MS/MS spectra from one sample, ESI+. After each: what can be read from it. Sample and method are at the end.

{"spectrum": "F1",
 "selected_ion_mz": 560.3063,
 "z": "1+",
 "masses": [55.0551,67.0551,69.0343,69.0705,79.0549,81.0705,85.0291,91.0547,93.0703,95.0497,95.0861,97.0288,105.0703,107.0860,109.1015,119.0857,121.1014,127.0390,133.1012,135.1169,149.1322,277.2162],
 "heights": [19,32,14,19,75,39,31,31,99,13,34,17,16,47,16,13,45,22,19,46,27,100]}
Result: Likely formula C27H42O11 ([M+NH4]+, ion C27H46NO11+). Likely class: Fatty Acyls. Estimated probability 0.97. Energy setting: 27.5.
Fragment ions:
277.2162 C18H29O2+
149.1322 C11H17+
135.1169 C10H15+
133.1012 C10H13+
127.0390 C6H7O3+
121.1014 C9H13+
119.0857 C9H11+
109.1015 C8H13+
107.0860 C8H11+
105.0703 C8H9+
97.0288 C5H5O2+
95.0861 C7H11+
95.0497 C6H7O+
93.0703 C7H9+
91.0547 C7H7+
85.0291 C4H5O2+
81.0705 C6H9+
79.0549 C6H7+
69.0705 C5H9+
69.0343 C4H5O+
67.0551 C5H7+
55.0551 C4H7+

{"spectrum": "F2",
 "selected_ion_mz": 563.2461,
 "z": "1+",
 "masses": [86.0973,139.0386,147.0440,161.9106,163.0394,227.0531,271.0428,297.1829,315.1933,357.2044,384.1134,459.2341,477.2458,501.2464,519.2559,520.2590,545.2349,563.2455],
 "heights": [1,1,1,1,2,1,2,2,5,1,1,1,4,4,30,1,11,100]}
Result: Likely formula C27H40O11 ([M+Na]+, ion C27H40NaO11+). Estimated probability 0.92. Energy setting: 27.5.
Fragment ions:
563.2455 C27H40NaO11+ (precursor)
545.2349 C27H38NaO10+ (loss of H2O)
519.2559 C26H40NaO9+ (loss of CO2)
501.2464 C26H38NaO8+ (loss of CH2O3)
477.2458 C24H38NaO8+ (loss of C3H2O3)
315.1933 C18H28NaO3+
297.1829 C18H26NaO2+
271.0428 C9H12NaO8+
163.0394 C9H7O3+

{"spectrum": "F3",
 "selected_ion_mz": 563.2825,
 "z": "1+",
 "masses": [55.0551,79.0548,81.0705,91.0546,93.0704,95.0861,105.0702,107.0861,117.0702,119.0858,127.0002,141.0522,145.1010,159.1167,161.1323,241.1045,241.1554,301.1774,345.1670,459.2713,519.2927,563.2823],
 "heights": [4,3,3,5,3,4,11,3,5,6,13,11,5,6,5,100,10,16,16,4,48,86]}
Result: Likely formula C28H44O10 ([M+Na]+, ion C28H44NaO10+). Estimated probability 0.99. Energy setting: 27.5.
Fragment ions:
563.2823 C28H44NaO10+ (precursor)
519.2927 C27H44NaO8+ (loss of CO2)
345.1670 C18H26NaO5+
301.1774 C17H26NaO3+
241.1045 C10H18NaO5+
161.1323 C12H17+
159.1167 C12H15+
145.1010 C11H13+
141.0522 C5H10NaO3+
127.0002 C3H4NaO4+
119.0858 C9H11+
117.0702 C9H9+
105.0702 C8H9+
91.0546 C7H7+

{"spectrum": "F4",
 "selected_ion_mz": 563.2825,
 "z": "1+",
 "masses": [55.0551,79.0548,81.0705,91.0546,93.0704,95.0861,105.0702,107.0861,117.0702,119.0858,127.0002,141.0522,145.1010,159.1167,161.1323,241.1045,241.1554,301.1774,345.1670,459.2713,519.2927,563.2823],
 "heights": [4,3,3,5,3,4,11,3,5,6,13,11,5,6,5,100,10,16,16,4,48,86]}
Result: Likely formula C28H44O10 ([M+Na]+, ion C28H44NaO10+). Estimated probability 0.99. Energy setting: 27.5.
Fragment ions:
563.2823 C28H44NaO10+ (precursor)
519.2927 C27H44NaO8+ (loss of CO2)
345.1670 C18H26NaO5+
301.1774 C17H26NaO3+
241.1045 C10H18NaO5+
161.1323 C12H17+
159.1167 C12H15+
145.1010 C11H13+
141.0522 C5H10NaO3+
127.0002 C3H4NaO4+
119.0858 C9H11+
117.0702 C9H9+
105.0702 C8H9+
91.0546 C7H7+

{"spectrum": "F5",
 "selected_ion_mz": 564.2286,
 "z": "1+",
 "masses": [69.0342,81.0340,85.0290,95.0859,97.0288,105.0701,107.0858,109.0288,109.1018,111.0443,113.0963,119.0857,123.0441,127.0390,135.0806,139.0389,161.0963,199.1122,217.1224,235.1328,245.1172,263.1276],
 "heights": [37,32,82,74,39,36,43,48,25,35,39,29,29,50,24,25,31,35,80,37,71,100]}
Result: Ion formula probably C24H38NO14+. Estimated probability 0.87. Energy setting: 27.5.
Fragment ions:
263.1276 C15H19O4+
245.1172 C15H17O3+
235.1328 C14H19O3+
217.1224 C14H17O2+
199.1122 C14H15O+
161.0963 C11H13O+
139.0389 C7H7O3+
135.0806 C9H11O+
127.0390 C6H7O3+
123.0441 C7H7O2+
119.0857 C9H11+
113.0963 C7H13O+
111.0443 C6H7O2+
109.1018 C8H13+
109.0288 C6H5O2+
107.0858 C8H11+
105.0701 C8H9+
97.0288 C5H5O2+
95.0859 C7H11+
85.0290 C4H5O2+
81.0340 C5H5O+
69.0342 C4H5O+
